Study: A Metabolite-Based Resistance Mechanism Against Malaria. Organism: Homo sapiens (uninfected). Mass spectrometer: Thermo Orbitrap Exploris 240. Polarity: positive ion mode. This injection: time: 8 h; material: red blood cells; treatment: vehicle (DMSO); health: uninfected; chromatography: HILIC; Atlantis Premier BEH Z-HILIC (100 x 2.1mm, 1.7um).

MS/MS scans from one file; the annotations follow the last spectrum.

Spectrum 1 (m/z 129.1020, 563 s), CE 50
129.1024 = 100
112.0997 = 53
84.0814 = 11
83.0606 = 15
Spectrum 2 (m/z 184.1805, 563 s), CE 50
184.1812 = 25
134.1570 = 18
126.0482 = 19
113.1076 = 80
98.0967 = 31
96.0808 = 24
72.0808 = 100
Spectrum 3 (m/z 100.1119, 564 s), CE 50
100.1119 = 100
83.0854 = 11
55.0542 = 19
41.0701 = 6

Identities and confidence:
1 (129.1020): The ion is C6H13N2O+.
Annotated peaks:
  83.0606 C4H7N2+ loss of C2H6O
  84.0814 C5H10N+ loss of CH3NO
  129.1024 precursor
Structure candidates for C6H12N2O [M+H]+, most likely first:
  CCC1=NCCCN1O (0.07)
  1-ethyl-3-hydroxy-2-methyl-2H-imidazole, CCN1C=CN(O)C1C (0.06)
  1-oxido-4-aza-1-azoniabicyclo[2.2.2]octane, [O-][N+]12CCN(CC1)CC2 (0.05)
  CCN1CCCC1=NO (in silico) (0.05)
  other (0.77)
2 (184.1805): The ion is C10H22N3+.
Annotated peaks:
  72.0808 C4H10N+ loss of C6H12N2
  96.0808 C6H10N+ loss of C4H12N2
  98.0967 C6H12N+ loss of C4H10N2
  113.1076 C6H13N2+ loss of C4H9N
  184.1812 precursor
3 (100.1119): The ion is C6H14N+.
Annotated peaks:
  55.0542 C4H7+ loss of C2H7N
  83.0854 C6H11+ loss of NH3
  100.1119 precursor
